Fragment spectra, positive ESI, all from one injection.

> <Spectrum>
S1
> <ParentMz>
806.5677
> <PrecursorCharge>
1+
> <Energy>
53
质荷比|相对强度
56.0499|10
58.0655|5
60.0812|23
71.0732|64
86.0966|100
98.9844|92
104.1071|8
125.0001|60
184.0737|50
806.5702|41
phosphatidylcholine; PC 38:6; C46H80NO8P; [M+H]+. Only the total of carbons and double bonds is known. Elutes at 8.2 min.
Assigned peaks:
- 806.5702 = C46H81NO8P+ precursor
- 184.0737 = C5H15NO4P+
- 125.0001 = C2H6O4P+
- 104.1071 = C5H14NO+
- 98.9844 = H4O4P+
- 86.0966 = C5H12N+
- 60.0812 = C3H10N+
- 58.0655 = C3H8N+
- 56.0499 = C3H6N+

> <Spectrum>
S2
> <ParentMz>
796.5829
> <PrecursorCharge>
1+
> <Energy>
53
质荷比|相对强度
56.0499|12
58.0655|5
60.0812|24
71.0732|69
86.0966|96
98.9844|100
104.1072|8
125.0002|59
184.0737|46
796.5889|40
Ion formula probably C45H83NO8P+. Elutes at 8.3 min.
Assigned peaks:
- 796.5889 = C45H83NO8P+ precursor
- 184.0737 = C5H15NO4P+
- 125.0002 = C2H6O4P+
- 104.1072 = C5H14NO+
- 98.9844 = H4O4P+
- 86.0966 = C5H12N+
- 60.0812 = C3H10N+
- 58.0655 = C3H8N+
- 56.0499 = C3H6N+

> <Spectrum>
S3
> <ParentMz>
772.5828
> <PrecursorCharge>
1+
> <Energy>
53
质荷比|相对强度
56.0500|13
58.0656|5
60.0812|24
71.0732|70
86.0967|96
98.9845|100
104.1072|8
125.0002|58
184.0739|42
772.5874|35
Ion C43H83NO8P+, likely [M+H]+ of C43H82NO8P; structure open. Likely class: Glycerophospholipids. Elutes at 8.4 min.
Assigned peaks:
- 772.5874 = C43H83NO8P+ precursor
- 184.0739 = C5H15NO4P+
- 125.0002 = C2H6O4P+
- 104.1072 = C5H14NO+
- 98.9845 = H4O4P+
- 86.0967 = C5H12N+
- 60.0812 = C3H10N+
- 58.0656 = C3H8N+
- 56.0500 = C3H6N+

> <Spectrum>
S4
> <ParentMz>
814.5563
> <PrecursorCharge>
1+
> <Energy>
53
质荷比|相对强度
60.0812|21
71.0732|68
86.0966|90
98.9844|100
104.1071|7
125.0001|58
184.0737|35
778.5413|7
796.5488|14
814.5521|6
[M+H]+ of PC 36:4;O2, C44H80NO10P. Elutes at 8.5 min.
Assigned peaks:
- 814.5521 = C44H81NO10P+ precursor
- 796.5488 = C44H79NO9P+ (loss of H2O)
- 778.5413 = C44H77NO8P+ (loss of 2 H2O)
- 184.0737 = C5H15NO4P+
- 125.0001 = C2H6O4P+
- 104.1071 = C5H14NO+
- 98.9844 = H4O4P+
- 86.0966 = C5H12N+
- 60.0812 = C3H10N+

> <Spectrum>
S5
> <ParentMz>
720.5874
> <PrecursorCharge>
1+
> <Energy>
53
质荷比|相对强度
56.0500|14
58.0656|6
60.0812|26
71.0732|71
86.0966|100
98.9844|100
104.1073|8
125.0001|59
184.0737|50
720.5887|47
Lipid: PC O-32:0 (C40H82NO7P, [M+H]+). Only the total of carbons and double bonds is known. Elutes at 8.5 min.
Assigned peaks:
- 720.5887 = C40H83NO7P+ precursor
- 184.0737 = C5H15NO4P+
- 125.0001 = C2H6O4P+
- 104.1073 = C5H14NO+
- 98.9844 = H4O4P+
- 86.0966 = C5H12N+
- 60.0812 = C3H10N+
- 58.0656 = C3H8N+
- 56.0500 = C3H6N+

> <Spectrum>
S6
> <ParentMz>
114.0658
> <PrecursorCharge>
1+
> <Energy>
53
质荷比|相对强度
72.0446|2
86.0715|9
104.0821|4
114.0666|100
Composition C4H8N3O+; not identified further. Possibly formed in the source. Elutes at 8.6 min.
Assigned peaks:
- 114.0666 = C4H8N3O+ precursor
- 86.0715 = C3H8N3+ (loss of CO)
- 72.0446 = C3H6NO+ (loss of CH2N2)

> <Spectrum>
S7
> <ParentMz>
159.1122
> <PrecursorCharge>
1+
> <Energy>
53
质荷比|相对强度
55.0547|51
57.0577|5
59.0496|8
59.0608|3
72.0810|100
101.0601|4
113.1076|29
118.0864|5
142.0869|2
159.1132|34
Ion C7H15N2O2+, likely [M+H]+ of C7H14N2O2; structure open. Elutes at 8.6 min.
Assigned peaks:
- 159.1132 = C7H15N2O2+ precursor
- 118.0864 = C5H12NO2+ (loss of C2H3N)
- 113.1076 = C6H13N2+ (loss of CH2O2)
- 72.0810 = C4H10N+ (loss of C3H5NO2)
- 59.0496 = C3H7O+
- 55.0547 = C4H7+
Structure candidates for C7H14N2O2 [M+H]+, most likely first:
- C=C(N)NC(C(=O)O)C(C)C (in silico) (22%)
- not listed (78%)

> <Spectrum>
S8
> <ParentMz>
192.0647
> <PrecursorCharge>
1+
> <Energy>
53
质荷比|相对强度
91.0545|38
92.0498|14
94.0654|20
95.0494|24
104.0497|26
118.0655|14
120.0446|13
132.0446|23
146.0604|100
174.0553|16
Composition C10H10NO3+; not identified further. Elutes at 8.6 min.
Assigned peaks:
- 174.0553 = C10H8NO2+ (loss of H2O)
- 146.0604 = C9H8NO+ (loss of CH2O2)
- 132.0446 = C8H6NO+ (loss of C2H4O2)
- 120.0446 = C7H6NO+ (loss of C3H4O2)
- 118.0655 = C8H8N+ (loss of C2H2O3)
- 104.0497 = C7H6N+ (loss of C3H4O3)
- 95.0494 = C6H7O+ (loss of C4H3NO2)
- 94.0654 = C6H8N+ (loss of C4H2O3)
- 92.0498 = C6H6N+
- 91.0545 = C7H7+

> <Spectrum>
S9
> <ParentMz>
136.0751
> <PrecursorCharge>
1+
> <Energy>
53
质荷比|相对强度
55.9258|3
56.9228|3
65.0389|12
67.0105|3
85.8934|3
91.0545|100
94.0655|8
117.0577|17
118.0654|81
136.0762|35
Composition C8H10NO+; not identified further. Likely class: Organooxygen compounds. Possibly formed in the source. Elutes at 8.7 min.
Assigned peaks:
- 136.0762 = C8H10NO+ precursor
- 118.0654 = C8H8N+ (loss of H2O)
- 117.0577 = C8H7N+•
- 94.0655 = C6H8N+ (loss of C2H2O)
- 91.0545 = C7H7+ (loss of CH3NO)
- 65.0389 = C5H5+ (loss of C3H5NO)

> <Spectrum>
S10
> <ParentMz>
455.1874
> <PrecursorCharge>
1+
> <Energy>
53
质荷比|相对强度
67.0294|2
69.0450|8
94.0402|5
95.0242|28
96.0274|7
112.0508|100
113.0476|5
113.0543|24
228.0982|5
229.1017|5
Composition C18H27N6O8+; not identified further. Likely class: Pyrimidine nucleosides. Elutes at 8.8 min.
Assigned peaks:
- 228.0982 = C9H14N3O4+
- 112.0508 = C4H6N3O+
- 95.0242 = C4H3N2O+
- 94.0402 = C4H4N3+
- 69.0450 = C3H5N2+
Structure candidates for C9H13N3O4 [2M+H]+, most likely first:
- Deoxycytidine, N=c1ccn(C2CC(O)C(CO)O2)c(O)n1 (30%)
- CC1OC(n2ccc(N)nc2=O)C(O)C1O (24%)
- CC1OC(n2ccc(N)nc2=O)OC1CO (4%)
- Pentopyranine-C, N=c1ccn(C2OCC(O)CC2O)c(O)n1 (3%)
- not listed (39%)

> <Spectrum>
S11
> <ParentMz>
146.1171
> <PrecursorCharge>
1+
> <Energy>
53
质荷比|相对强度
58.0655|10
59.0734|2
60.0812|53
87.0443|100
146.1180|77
Composition C7H16NO2+; not identified further. Elutes at 8.8 min.
Assigned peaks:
- 146.1180 = C7H16NO2+ precursor
- 87.0443 = C4H7O2+ (loss of C3H9N)
- 60.0812 = C3H10N+ (loss of C4H6O2)
- 58.0655 = C3H8N+ (loss of C4H8O2)

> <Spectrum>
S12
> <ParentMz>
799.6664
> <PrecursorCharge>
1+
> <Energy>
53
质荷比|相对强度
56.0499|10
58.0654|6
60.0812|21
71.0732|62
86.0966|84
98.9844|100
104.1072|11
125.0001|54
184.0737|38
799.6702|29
Composition C46H92N2O6P+; not identified further. Elutes at 8.9 min.
Assigned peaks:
- 799.6702 = C46H92N2O6P+ precursor
- 184.0737 = C5H15NO4P+
- 125.0001 = C2H6O4P+
- 104.1072 = C5H14NO+
- 98.9844 = H4O4P+
- 86.0966 = C5H12N+
- 60.0812 = C3H10N+
- 58.0654 = C3H8N+
- 56.0499 = C3H6N+

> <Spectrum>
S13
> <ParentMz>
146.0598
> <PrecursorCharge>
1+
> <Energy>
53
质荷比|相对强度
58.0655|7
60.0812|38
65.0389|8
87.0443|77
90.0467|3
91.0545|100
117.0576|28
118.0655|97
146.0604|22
Composition C9H8NO+; not identified further. Likely class: Indoles and derivatives. Possibly formed in the source. Elutes at 8.9 min.
Assigned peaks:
- 146.0604 = C9H8NO+ precursor
- 118.0655 = C8H8N+ (loss of CO)
- 117.0576 = C8H7N+•
- 91.0545 = C7H7+ (loss of C2HNO)
- 65.0389 = C5H5+ (loss of C4H3NO)

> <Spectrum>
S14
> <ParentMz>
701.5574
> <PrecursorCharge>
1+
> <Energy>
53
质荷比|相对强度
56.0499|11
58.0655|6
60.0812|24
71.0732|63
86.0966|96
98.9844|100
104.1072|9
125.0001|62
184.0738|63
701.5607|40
Lipid: SM 34:2;O2 (C39H77N2O6P, [M+H]+). Only the total of carbons and double bonds is known. Elutes at 8.9 min.
Assigned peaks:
- 701.5607 = C39H78N2O6P+ precursor
- 184.0738 = C5H15NO4P+
- 125.0001 = C2H6O4P+
- 104.1072 = C5H14NO+
- 98.9844 = H4O4P+
- 86.0966 = C5H12N+
- 60.0812 = C3H10N+
- 58.0655 = C3H8N+
- 56.0499 = C3H6N+

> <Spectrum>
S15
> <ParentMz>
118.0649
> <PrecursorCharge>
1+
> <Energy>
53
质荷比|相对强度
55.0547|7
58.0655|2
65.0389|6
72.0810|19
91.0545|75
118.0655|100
Composition C8H8N+; not identified further. Possibly formed in the source. Elutes at 8.9 min.
Assigned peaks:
- 118.0655 = C8H8N+ precursor
- 91.0545 = C7H7+ (loss of HCN)
- 65.0389 = C5H5+ (loss of C3H3N)

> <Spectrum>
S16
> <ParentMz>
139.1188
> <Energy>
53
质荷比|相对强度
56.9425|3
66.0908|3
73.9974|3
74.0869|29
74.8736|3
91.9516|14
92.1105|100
Not annotated. Elutes at 9.0 min.

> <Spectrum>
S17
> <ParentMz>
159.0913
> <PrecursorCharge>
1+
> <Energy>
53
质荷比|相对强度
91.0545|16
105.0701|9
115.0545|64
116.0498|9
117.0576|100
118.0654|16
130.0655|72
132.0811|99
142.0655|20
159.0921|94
Ion C10H11N2+, likely [M+H]+ of C10H10N2; structure open. Likely class: Indoles and derivatives. Elutes at 9.0 min.
Assigned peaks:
- 159.0921 = C10H11N2+ precursor
- 142.0655 = C10H8N+ (loss of NH3)
- 132.0811 = C9H10N+ (loss of HCN)
- 130.0655 = C9H8N+ (loss of CH3N)
- 118.0654 = C8H8N+ (loss of C2H3N)
- 117.0576 = C8H7N+•
- 116.0498 = C8H6N+ (loss of C2H5N)
- 115.0545 = C9H7+ (loss of CH4N2)
- 105.0701 = C8H9+ (loss of C2H2N2)
- 91.0545 = C7H7+ (loss of C3H4N2)
Structure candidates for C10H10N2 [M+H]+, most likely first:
- 1,2,3,4-tetrahydropyrrolo[2,3-b]indole, c1ccc2c3c([nH]c2c1)NCC3 (39%)
- 3-(aziridin-2-yl)-1H-indole, c1ccc2c(C3CN3)c[nH]c2c1 (10%)
- 2-(1H-indol-3-yl)ethanimine, N=CCc1c[nH]c2ccccc12 (6%)
- not listed (45%)

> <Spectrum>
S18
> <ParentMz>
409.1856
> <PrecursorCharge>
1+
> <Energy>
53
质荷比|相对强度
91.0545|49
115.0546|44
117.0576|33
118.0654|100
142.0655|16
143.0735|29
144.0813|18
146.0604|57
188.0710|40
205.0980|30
Composition C22H25N4O4+; not identified further. Elutes at 9.0 min.
Assigned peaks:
- 205.0980 = C11H13N2O2+
- 188.0710 = C11H10NO2+
- 146.0604 = C9H8NO+
- 144.0813 = C10H10N+
- 143.0735 = C10H9N+•
- 142.0655 = C10H8N+
- 118.0654 = C8H8N+
- 117.0576 = C8H7N+•
- 115.0546 = C9H7+
- 91.0545 = C7H7+
Structure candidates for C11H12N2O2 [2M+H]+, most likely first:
- Tryptophan, NC(Cc1c[nH]c2ccccc12)C(=O)O (30%)
- not listed (70%)

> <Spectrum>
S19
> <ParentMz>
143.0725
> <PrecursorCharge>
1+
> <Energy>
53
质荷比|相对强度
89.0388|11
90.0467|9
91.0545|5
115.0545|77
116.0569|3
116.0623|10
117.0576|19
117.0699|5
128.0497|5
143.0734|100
The ion is best explained as C5H8FN4+. Elutes at 9.0 min.
Assigned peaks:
- 143.0734 = C5H8FN4+ precursor
- 116.0623 = C4H7FN3+ (loss of HCN)

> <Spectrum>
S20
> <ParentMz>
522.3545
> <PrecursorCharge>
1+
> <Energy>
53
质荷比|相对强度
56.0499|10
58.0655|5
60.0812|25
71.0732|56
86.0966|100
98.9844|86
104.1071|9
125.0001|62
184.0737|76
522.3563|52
lysophosphatidylcholine; LPC 18:1; C26H52NO7P; [M+H]+. Elutes at 9.0 min.
Assigned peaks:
- 522.3563 = C26H53NO7P+ precursor
- 184.0737 = C5H15NO4P+
- 125.0001 = C2H6O4P+
- 104.1071 = C5H14NO+
- 98.9844 = H4O4P+
- 86.0966 = C5H12N+
- 60.0812 = C3H10N+
- 58.0655 = C3H8N+
- 56.0499 = C3H6N+

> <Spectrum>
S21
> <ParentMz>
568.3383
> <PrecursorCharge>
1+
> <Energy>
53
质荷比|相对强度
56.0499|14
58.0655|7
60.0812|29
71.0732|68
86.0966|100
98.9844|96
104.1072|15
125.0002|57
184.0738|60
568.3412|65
lysophosphatidylcholine; LPC 22:6; C30H50NO7P; [M+H]+. The chain is known only by its carbons and double bonds. Elutes at 9.0 min.
Assigned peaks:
- 568.3412 = C30H51NO7P+ precursor
- 184.0738 = C5H15NO4P+
- 125.0002 = C2H6O4P+
- 104.1072 = C5H14NO+
- 98.9844 = H4O4P+
- 86.0966 = C5H12N+
- 60.0812 = C3H10N+
- 58.0655 = C3H8N+
- 56.0499 = C3H6N+

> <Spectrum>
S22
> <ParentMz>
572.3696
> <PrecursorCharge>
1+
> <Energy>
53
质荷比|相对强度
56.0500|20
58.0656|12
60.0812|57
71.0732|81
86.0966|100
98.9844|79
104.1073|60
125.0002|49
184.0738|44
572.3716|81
[M+Na]+ of LPC 20:1, C28H56NO7P. Another ion of the same compound would help confirm this. Elutes at 9.1 min.
Assigned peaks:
- 572.3716 = C28H56NNaO7P+ precursor
- 104.1073 = C5H14NO+
- 86.0966 = C5H12N+
- 60.0812 = C3H10N+
- 58.0656 = C3H8N+
- 56.0500 = C3H6N+

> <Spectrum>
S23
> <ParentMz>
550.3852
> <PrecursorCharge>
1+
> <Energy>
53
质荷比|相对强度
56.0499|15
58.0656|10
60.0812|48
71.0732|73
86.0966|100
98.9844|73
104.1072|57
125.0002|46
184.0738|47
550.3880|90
Lipid: LPC 20:1 (C28H56NO7P, [M+H]+). Double-bond position and branching are not determined. Elutes at 9.1 min.
Assigned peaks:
- 550.3880 = C28H57NO7P+ precursor
- 184.0738 = C5H15NO4P+
- 125.0002 = C2H6O4P+
- 104.1072 = C5H14NO+
- 98.9844 = H4O4P+
- 86.0966 = C5H12N+
- 60.0812 = C3H10N+
- 58.0656 = C3H8N+
- 56.0499 = C3H6N+

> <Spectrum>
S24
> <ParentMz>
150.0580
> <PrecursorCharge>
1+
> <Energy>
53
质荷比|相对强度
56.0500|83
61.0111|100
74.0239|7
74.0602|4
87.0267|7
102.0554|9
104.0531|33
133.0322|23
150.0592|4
Level 2: Methionine | C5H11NO2S | [M+H]+ | CSCCC(N)C(=O)O No standard was run, so an isomer is possible. Class: Organic acids and derivatives > Carboxylic acids and derivatives. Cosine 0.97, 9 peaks. Elutes at 9.1 min.
Assigned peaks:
- 150.0592 = C5H12NO2S+ precursor
- 133.0322 = C5H9O2S+ (loss of NH3)
- 104.0531 = C4H10NS+ (loss of CH2O2)
- 102.0554 = C4H8NO2+ (loss of CH4S)
- 87.0267 = C4H7S+ (loss of CH5NO2)
- 74.0602 = C3H8NO+ (loss of C2H4OS)
- 74.0239 = C2H4NO2+ (loss of C3H8S)
- 61.0111 = C2H5S+ (loss of C3H7NO2)
- 56.0500 = C3H6N+ (loss of C2H6O2S)

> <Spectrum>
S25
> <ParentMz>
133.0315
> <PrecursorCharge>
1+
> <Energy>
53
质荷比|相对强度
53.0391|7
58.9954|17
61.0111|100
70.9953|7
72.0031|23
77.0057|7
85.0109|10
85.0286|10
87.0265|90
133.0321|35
Composition C5H9O2S+; not identified further. Elutes at 9.2 min.
Assigned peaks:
- 133.0321 = C5H9O2S+ precursor
- 87.0265 = C4H7S+ (loss of CH2O2)
- 85.0286 = C4H5O2+ (loss of CH4S)
- 85.0109 = C4H5S+ (loss of CH4O2)
- 77.0057 = C2H5OS+ (loss of C3H4O)
- 70.9953 = C3H3S+ (loss of C2H6O2)
- 61.0111 = C2H5S+ (loss of C3H4O2)
- 58.9954 = C2H3S+ (loss of C3H6O2)
- 53.0391 = C4H5+ (loss of CH4O2S)

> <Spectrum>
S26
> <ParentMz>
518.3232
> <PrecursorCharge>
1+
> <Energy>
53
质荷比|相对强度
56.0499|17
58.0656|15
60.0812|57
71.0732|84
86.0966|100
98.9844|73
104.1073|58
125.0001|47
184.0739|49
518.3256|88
Composition C26H49NO7P+; not identified further. Likely class: Glycerophospholipids. Elutes at 9.2 min.
Assigned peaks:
- 518.3256 = C26H49NO7P+ precursor
- 184.0739 = C5H15NO4P+
- 125.0001 = C2H6O4P+
- 104.1073 = C5H14NO+
- 98.9844 = H4O4P+
- 86.0966 = C5H12N+
- 60.0812 = C3H10N+
- 58.0656 = C3H8N+
- 56.0499 = C3H6N+

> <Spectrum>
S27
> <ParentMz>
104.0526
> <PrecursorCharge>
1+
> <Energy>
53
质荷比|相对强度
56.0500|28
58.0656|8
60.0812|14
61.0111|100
Ion C4H10NS+, likely [M+H]+ of C4H9NS; structure open. Elutes at 9.2 min.
Assigned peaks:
- 61.0111 = C2H5S+ (loss of C2H5N)
- 60.0812 = C3H10N+ (loss of CS)
- 58.0656 = C3H8N+ (loss of CH2S)
- 56.0500 = C3H6N+ (loss of CH4S)
Structure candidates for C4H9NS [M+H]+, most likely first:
- CSCCC=N (in silico) (17%)
- 1-(methylsulfanylmethyl)aziridine, CSCN1CC1 (10%)
- N-(methylsulfanylmethyl)ethenamine, C=CNCSC (5%)
- not listed (68%)

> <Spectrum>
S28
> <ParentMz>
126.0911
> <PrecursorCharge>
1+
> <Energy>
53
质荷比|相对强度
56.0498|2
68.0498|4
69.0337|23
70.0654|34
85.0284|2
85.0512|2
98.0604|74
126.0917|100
Composition C7H12NO+; not identified further. Elutes at 9.4 min.
Assigned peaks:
- 126.0917 = C7H12NO+ precursor
- 98.0604 = C5H8NO+ (loss of C2H4)
- 70.0654 = C4H8N+ (loss of C3H4O)
- 69.0337 = C4H5O+ (loss of C3H7N)
- 68.0498 = C4H6N+ (loss of C3H6O)
Structure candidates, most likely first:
- 1-(3-hydroxypropyl)pyrrolidin-2-one, O=C1CCCN1CCCO as [M+H-H2O]+ (18%)
- 1-prop-2-enylpyrrolidin-2-one, C=CCN1CCCC1=O as [M+H]+ (3%)
- not listed (79%)

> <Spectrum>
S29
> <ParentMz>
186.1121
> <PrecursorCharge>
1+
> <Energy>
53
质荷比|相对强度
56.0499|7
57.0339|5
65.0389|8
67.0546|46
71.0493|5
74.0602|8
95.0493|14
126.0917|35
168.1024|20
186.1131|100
Composition C9H16NO3+; not identified further. Elutes at 9.4 min.
Assigned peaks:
- 186.1131 = C9H16NO3+ precursor
- 168.1024 = C9H14NO2+ (loss of H2O)
- 126.0917 = C7H12NO+ (loss of C2H4O2)
- 95.0493 = C6H7O+ (loss of C3H9NO2)
- 74.0602 = C3H8NO+
- 71.0493 = C4H7O+
- 67.0546 = C5H7+
- 65.0389 = C5H5+
- 57.0339 = C3H5O+
- 56.0499 = C3H6N+

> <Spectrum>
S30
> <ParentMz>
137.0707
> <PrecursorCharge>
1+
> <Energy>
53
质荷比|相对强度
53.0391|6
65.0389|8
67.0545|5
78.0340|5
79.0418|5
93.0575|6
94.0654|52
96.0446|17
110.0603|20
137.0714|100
[M]+, C7H9N2O, C[n+]1cccc(C(N)=O)c1, 1-Methylnicotinamide [level 2] No standard was run, so an isomer is possible. Elutes at 9.4 min.
Assigned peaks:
- 137.0714 = C7H9N2O+ precursor
- 110.0603 = C6H8NO+ (loss of HCN)
- 96.0446 = C5H6NO+ (loss of C2H3N)
- 94.0654 = C6H8N+ (loss of HNCO)
- 93.0575 = C6H7N+•
- 78.0340 = C5H4N+ (loss of C2H5NO)
- 67.0545 = C5H7+ (loss of C2H2N2O)
- 65.0389 = C5H5+ (loss of C2H4N2O)
- 53.0391 = C4H5+ (loss of C3H4N2O)

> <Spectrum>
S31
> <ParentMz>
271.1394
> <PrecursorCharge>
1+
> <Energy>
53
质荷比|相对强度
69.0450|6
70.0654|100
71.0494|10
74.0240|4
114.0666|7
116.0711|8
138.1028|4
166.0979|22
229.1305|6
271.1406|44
Ion C11H19N4O4+, likely [M+H]+ of C11H18N4O4; structure open. Likely class: Carboxylic acids and derivatives. Elutes at 9.4 min.
Assigned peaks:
- 271.1406 = C11H19N4O4+ precursor
- 229.1305 = C9H17N4O3+ (loss of C2H2O)
- 166.0979 = C8H12N3O+
- 138.1028 = C7H12N3+
- 116.0711 = C5H10NO2+
- 114.0666 = C4H8N3O+
- 71.0494 = C4H7O+
- 70.0654 = C4H8N+
- 69.0450 = C3H5N2+
Structure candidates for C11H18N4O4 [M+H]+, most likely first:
- CC(=O)NC(CCCN=C1NC(=O)C(C)N1)C(=O)O (in silico) (16%)
- not listed (84%)

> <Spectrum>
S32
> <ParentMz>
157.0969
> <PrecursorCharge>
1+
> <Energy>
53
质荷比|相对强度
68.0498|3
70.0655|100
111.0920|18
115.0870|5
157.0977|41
Ion C7H13N2O2+, likely [M+H]+ of C7H12N2O2; structure open. Likely class: Carboxylic acids and derivatives. Elutes at 9.5 min.
Assigned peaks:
- 157.0977 = C7H13N2O2+ precursor
- 115.0870 = C5H11N2O+ (loss of C2H2O)
- 111.0920 = C6H11N2+ (loss of CH2O2)
- 70.0655 = C4H8N+ (loss of C3H5NO2)
Structure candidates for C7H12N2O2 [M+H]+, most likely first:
- 4-Homoectoine, CC1=NCCCC(C(=O)O)N1 (18%)
- not listed (82%)

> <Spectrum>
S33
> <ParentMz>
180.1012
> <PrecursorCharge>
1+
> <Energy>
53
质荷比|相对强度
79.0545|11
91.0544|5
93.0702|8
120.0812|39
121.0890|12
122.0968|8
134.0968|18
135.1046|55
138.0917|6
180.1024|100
Composition C10H14NO2+; not identified further. Elutes at 9.5 min.
Assigned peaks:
- 180.1024 = C10H14NO2+ precursor
- 138.0917 = C8H12NO+ (loss of C2H2O)
- 135.1046 = C9H13N+•
- 134.0968 = C9H12N+ (loss of CH2O2)
- 122.0968 = C8H12N+ (loss of C2H2O2)
- 121.0890 = C8H11N+•
- 120.0812 = C8H10N+ (loss of C2H4O2)
- 93.0702 = C7H9+ (loss of C3H5NO2)
- 91.0544 = C7H7+ (loss of C3H7NO2)
- 79.0545 = C6H7+
Structure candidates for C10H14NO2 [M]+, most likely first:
- 2-(2,4,6-trimethylpyridin-1-ium-1-yl)acetic acid, Cc1cc(C)[n+](CC(=O)O)c(C)c1 (30%)
- not listed (70%)

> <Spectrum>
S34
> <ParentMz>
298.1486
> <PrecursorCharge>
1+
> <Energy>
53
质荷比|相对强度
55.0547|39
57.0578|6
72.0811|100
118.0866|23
Level 4: C11H24NO8+. Elutes at 9.6 min.
Assigned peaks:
- 118.0866 = C5H12NO2+
- 72.0811 = C4H10N+
- 55.0547 = C4H7+

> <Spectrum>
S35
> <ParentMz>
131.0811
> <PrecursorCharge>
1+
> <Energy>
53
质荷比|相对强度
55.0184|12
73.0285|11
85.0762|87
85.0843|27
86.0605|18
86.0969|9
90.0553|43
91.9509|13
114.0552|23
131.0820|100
Composition C5H11N2O2+; not identified further. Likely class: Carboxylic acids and derivatives. Elutes at 9.6 min.
Assigned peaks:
- 131.0820 = C5H11N2O2+ precursor
- 114.0552 = C5H8NO2+ (loss of NH3)
- 90.0553 = C3H8NO2+ (loss of C2H3N)
- 86.0605 = C4H8NO+ (loss of CH3NO)
- 85.0762 = C4H9N2+ (loss of CH2O2)
- 73.0285 = C3H5O2+ (loss of C2H6N2)
- 55.0184 = C3H3O+ (loss of C2H8N2O)

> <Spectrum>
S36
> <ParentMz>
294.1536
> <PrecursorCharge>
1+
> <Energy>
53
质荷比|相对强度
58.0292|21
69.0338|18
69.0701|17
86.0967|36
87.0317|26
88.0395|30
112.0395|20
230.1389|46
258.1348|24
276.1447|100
Ion C12H24NO7+, likely [M+H]+ of C12H23NO7; structure open. Elutes at 9.6 min.
Assigned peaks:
- 276.1447 = C12H22NO6+ (loss of H2O)
- 258.1348 = C12H20NO5+ (loss of 2 H2O)
- 230.1389 = C11H20NO4+ (loss of CH2O2 + H2O)
- 112.0395 = C5H6NO2+
- 88.0395 = C3H6NO2+
- 86.0967 = C5H12N+
- 69.0701 = C5H9+
- 69.0338 = C4H5O+
- 58.0292 = C2H4NO+
Structure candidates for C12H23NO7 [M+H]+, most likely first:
- CC(C)CC(NC(C=O)C(O)C(O)C(O)CO)C(=O)O (15%)
- CCC(C)C(NC(C=O)C(O)C(O)C(O)CO)C(=O)O (in silico) (5%)
- not listed (80%)

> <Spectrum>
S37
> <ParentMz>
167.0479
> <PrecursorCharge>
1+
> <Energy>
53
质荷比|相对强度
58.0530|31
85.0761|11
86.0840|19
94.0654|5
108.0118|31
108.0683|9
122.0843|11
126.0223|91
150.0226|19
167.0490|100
Composition C4H11N2O3S+; not identified further. Likely class: Organic sulfonic acids and derivatives. Elutes at 9.6 min.
Assigned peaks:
- 167.0490 = C4H11N2O3S+ precursor
- 150.0226 = C4H8NO3S+ (loss of NH3)
- 126.0223 = C2H8NO3S+ (loss of C2H3N)
- 108.0118 = C2H6NO2S+ (loss of C2H5NO)
- 85.0761 = C4H9N2+ (loss of H2O3S)

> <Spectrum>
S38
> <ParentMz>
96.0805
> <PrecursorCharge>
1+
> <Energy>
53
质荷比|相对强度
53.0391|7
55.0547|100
Composition C6H10N+; not identified further. Elutes at 9.6 min.
Assigned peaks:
- 55.0547 = C4H7+ (loss of C2H3N)
- 53.0391 = C4H5+ (loss of C2H5N)

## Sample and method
Organism or sample type: Rattus norvegicus
Acquired on: Thermo Q Exactive Orbitrap
Time: 3 weeks treatment
Material: serum
Health: control (group housed)
Treatment: vehicle (saline)
Sample metadata: group: Control; chromatography: HILIC; SeQuant ZIC-HILIC (150 x 2.1mm,5um)
Title: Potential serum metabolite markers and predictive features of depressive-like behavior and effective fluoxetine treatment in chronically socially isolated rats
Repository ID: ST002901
